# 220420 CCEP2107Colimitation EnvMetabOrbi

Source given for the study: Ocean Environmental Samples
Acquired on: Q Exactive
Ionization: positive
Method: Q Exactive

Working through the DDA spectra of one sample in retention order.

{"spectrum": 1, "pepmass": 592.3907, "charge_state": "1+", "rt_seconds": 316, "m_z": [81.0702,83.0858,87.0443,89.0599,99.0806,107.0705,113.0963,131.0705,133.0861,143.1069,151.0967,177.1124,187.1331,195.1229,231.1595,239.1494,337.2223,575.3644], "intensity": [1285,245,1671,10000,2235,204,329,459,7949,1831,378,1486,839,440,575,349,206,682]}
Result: C26H58NO13+; most likely C26H54O13 as [M+NH4]+. No structure assigned.
Fragment ions: 81.0702 C6H9+; 87.0443 C4H7O2+; 89.0599 C4H9O2+; 99.0806 C6H11O+; 131.0705 C6H11O3+; 133.0861 C6H13O3+; 143.1069 C8H15O2+; 177.1124 C8H17O4+; 187.1331 C10H19O3+; 195.1229 C8H19O5+; 231.1595 C12H23O4+; 575.3644 C26H55O13+ (loss of NH3)

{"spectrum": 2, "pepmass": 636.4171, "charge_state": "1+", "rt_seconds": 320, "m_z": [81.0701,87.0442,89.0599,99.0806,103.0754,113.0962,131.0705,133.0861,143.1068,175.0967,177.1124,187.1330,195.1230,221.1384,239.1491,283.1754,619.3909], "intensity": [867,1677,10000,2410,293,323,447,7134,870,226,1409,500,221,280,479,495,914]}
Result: C28H62NO14+; most likely C28H58O14 as [M+NH4]+. No structure assigned.
Fragment ions: 81.0701 C6H9+; 87.0442 C4H7O2+; 89.0599 C4H9O2+; 99.0806 C6H11O+; 131.0705 C6H11O3+; 133.0861 C6H13O3+; 143.1068 C8H15O2+; 177.1124 C8H17O4+; 187.1330 C10H19O3+; 239.1491 C10H23O6+; 283.1754 C12H27O7+; 619.3909 C28H59O14+ (loss of NH3)

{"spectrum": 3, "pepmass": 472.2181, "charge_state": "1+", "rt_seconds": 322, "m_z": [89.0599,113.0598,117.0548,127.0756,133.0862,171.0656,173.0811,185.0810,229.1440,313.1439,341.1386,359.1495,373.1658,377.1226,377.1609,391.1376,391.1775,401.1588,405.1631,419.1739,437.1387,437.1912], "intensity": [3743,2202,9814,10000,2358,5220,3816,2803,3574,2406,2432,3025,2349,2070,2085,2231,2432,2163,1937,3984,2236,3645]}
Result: C22H34NO10+; most likely C22H30O10 as [M+NH4]+. No structure assigned.
Fragment ions: 89.0599 C4H9O2+; 113.0598 C6H9O2+; 117.0548 C5H9O3+; 127.0756 C7H11O2+; 133.0862 C6H13O3+; 171.0656 C8H11O4+; 173.0811 C8H13O4+; 185.0810 C9H13O4+; 229.1440 C12H21O4+; 313.1439 C19H21O4+; 341.1386 C20H21O5+; 359.1495 C20H23O6+; 373.1658 C21H25O6+ (loss of CH9NO4); 377.1226 C19H21O8+ (loss of C3H13NO2); 377.1609 C20H25O7+ (loss of C2H9NO3); 401.1588 C22H25O7+ (loss of H9NO3); 405.1631 C17H27NO10+•
